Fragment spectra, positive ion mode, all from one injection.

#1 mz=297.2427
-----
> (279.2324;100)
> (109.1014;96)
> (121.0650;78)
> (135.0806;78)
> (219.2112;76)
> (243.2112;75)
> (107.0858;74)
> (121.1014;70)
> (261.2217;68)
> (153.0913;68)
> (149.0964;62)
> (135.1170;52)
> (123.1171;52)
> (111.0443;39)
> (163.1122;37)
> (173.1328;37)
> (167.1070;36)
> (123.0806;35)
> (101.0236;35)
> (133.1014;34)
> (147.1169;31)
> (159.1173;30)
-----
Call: Fragment formulas: 279.2324 C18H31O2+, 109.1014 C8H13+. The ion is C18H33O3+. It comes off at 6.4 min.

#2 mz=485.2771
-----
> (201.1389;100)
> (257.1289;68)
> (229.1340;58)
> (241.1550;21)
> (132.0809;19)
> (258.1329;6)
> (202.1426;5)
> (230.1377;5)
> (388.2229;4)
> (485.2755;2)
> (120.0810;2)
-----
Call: Fragment formulas: 388.2229 C21H30N3O4+, 257.1289 C15H17N2O2+, 241.1550 C12H21N2O3+, 229.1340 C14H17N2O+, 201.1389 C13H17N2+, 132.0809 C9H10N+. Likely formula C26H36N4O5 ([M+H]+, ion C26H37N4O5+). Likely class: Carboxylic acids and derivatives. It comes off at 3.7 min.

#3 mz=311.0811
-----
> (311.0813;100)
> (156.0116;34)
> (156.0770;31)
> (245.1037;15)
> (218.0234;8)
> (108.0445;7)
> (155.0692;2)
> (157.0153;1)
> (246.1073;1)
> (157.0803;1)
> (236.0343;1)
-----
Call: Fragment formulas: 245.1037 C12H13N4O2+, 218.0234 C6H8N3O4S+, 156.0770 C6H10N3O2+, 156.0116 C6H6NO2S+, 108.0445 C6H6NO+. Putatively Sulfadimethoxine (C12H14N4O4S, [M+H]+): c1(NS(=O)(=O)c2ccc(N)cc2)cc(OC)nc(OC)n1. Compound class: Benzenoids / Benzene and substituted derivatives. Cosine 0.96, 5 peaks. It comes off at 3.9 min.

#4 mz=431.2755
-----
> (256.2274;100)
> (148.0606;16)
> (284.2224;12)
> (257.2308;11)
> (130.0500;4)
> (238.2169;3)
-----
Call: Likely formula C21H38N2O7 ([M+H]+, ion C21H39N2O7+). It comes off at 5.5 min.
Ranked candidates for C21H38N2O7 [M+H]+: CCCCCCCC(O)CC(=O)NC(CC(C)C)C(=O)NC(CCC(=O)O)C(=O)O (in silico), p=9%; CCCCCCCC(O)CC(=O)NC(C(=O)NC(CCC(=O)O)C(=O)O)C(C)CC (in silico), p=6%; not listed, p=85%

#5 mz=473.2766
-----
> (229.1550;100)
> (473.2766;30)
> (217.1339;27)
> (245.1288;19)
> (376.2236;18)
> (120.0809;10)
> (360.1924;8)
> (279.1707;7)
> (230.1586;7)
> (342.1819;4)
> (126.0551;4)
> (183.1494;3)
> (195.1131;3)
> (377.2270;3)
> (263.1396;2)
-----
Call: Main product ions: 245.1288 C14H17N2O2+, 229.1550 C11H21N2O3+, 217.1339 C13H17N2O+. Likely formula C25H36N4O5 ([M+H]+, ion C25H37N4O5+). Likely class: Polypeptides. It comes off at 3.3 min.
Ranked candidates for C25H36N4O5 [M+H]+: CCC(C)C(NC(=O)C1CCCN1C(=O)C(Cc1ccccc1)NC(=O)C1CCCN1)C(=O)O (in silico), p=19%; CC(C)CC(NC(=O)C1CCCN1C(=O)C(Cc1ccccc1)NC(=O)C1CCCN1)C(=O)O (in silico), p=3%; not listed, p=78%

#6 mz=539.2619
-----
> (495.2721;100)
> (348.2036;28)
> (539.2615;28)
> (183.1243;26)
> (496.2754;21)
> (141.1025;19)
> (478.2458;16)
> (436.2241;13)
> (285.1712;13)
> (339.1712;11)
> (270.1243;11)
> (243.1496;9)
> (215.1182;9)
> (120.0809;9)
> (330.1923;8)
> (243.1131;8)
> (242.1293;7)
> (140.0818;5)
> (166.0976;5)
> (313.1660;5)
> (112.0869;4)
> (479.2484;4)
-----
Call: Fragments: 495.2721 C26H35N6O4+, 478.2458 C26H32N5O4+, 436.2241 C25H30N3O4+, 348.2036 C17H26N5O3+, 183.1243 C8H15N4O+, 141.1025 C7H13N2O+. Likely formula C27H34N6O6 ([M+H]+, ion C27H35N6O6+). Likely class: Carboxylic acids and derivatives. It comes off at 3.7 min.

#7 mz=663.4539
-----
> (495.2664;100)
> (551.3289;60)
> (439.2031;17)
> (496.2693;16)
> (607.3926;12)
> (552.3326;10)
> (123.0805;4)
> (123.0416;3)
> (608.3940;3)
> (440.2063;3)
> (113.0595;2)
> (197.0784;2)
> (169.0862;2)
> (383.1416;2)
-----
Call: Assigned ions: 551.3289 C34H48O4P+, 495.2664 C30H40O4P+, 439.2031 C26H32O4P+. Tris(2,4-di-tert-butylphenyl)phosphate, C42H63O4P, [M+H]+, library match (level 2). SMILES CC(C)(C)c1ccc(OP(=O)(Oc2ccc(C(C)(C)C)cc2C(C)(C)C)Oc2ccc(C(C)(C)C)cc2C(C)(C)C)c(C(C)(C)C)c1. Compound class: Organic phosphoric acids and derivatives. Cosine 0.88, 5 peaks. It comes off at 8.6 min.

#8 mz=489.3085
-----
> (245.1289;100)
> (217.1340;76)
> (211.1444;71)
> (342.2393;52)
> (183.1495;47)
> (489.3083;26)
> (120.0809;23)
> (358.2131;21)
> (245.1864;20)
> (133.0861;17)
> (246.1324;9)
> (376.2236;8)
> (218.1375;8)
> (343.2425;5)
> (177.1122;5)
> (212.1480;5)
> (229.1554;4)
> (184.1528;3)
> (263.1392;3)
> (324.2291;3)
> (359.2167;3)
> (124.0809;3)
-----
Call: Fragments: 342.2393 C17H32N3O4+, 245.1289 C14H17N2O2+, 217.1340 C13H17N2O+, 211.1444 C11H19N2O2+. Likely formula C26H40N4O5 ([M+H]+, ion C26H41N4O5+). Likely class: Polypeptides. It comes off at 3.7 min.

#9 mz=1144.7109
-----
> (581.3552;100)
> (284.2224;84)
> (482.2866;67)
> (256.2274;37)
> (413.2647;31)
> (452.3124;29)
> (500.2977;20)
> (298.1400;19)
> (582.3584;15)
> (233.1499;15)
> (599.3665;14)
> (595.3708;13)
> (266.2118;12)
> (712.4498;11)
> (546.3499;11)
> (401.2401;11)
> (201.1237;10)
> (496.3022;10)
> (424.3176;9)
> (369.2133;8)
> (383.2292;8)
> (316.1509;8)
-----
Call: Unassigned. It comes off at 7.2 min.

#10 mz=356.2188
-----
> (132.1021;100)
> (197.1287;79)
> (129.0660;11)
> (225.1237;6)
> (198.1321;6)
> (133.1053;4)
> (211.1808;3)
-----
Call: Likely formula C17H29N3O5 ([M+H]+, ion C17H30N3O5+). It comes off at 3.3 min.

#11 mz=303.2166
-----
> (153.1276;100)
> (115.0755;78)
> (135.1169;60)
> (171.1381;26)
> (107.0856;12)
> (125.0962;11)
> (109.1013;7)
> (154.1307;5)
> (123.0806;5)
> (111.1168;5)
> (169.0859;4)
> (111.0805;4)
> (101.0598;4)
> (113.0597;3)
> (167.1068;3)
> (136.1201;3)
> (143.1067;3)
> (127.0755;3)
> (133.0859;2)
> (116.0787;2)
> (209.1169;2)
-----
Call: Main product ions: 153.1276 C10H17O+, 135.1169 C10H15+, 115.0755 C6H11O2+. Likely formula C16H30O5 ([M+H]+, ion C16H31O5+). It comes off at 7.0 min.
Ranked candidates for C16H30O5 [M+H]+: 3-(3-hydroxydecanoyloxy)hexanoic acid, CCCCCCCC(O)CC(=O)OC(CCC)CC(=O)O, p=13%; 3-(3-hydroxyhexanoyloxy)decanoic acid, CCCCCCCC(CC(=O)O)OC(=O)CC(O)CCC, p=5%; not listed, p=82%

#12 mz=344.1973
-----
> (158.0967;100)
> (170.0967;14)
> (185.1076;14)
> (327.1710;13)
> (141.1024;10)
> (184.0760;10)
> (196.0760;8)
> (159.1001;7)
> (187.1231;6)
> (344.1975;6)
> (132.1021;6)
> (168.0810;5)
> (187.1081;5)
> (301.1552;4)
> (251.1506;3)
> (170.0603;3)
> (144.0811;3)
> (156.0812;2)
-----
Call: Likely formula C19H25N3O3 ([M+H]+, ion C19H26N3O3+). Likely class: Carboxylic acids and derivatives. It comes off at 3.4 min.
Ranked candidates for C19H25N3O3 [M+H]+: CCC(C)C(NC(=O)C1Cc2c([nH]c3ccccc23)C(C)N1)C(=O)O (in silico), p=11%; CC(C)CC(NC(=O)C1Cc2c([nH]c3ccccc23)C(C)N1)C(=O)O (in silico), p=3%; not listed, p=86%

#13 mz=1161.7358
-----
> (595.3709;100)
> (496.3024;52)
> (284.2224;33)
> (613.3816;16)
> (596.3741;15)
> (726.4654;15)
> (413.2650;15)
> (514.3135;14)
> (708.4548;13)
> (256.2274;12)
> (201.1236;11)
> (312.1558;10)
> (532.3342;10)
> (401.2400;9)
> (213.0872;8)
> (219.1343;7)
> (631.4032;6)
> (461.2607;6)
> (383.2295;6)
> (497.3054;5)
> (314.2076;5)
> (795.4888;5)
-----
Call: Unknown. It comes off at 7.0 min.

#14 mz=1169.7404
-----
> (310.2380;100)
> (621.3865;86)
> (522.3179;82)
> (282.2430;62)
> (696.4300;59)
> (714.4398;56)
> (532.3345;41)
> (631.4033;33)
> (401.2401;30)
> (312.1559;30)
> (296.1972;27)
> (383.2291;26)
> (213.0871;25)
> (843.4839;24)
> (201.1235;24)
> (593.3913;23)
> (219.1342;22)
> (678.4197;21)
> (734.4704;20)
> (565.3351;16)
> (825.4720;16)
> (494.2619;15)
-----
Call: Not annotated. It comes off at 8.3 min.

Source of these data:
Species: Pseudomonas sp. OV546
Mass spectrometer: Q Exactive
Extract: methanol-water (1:1)
Material: culture supernatant
Method: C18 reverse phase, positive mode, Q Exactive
Strain: Pseudomonas sp. OV546
Medium: R2A
Title: Populus trees 153 microbial isolates
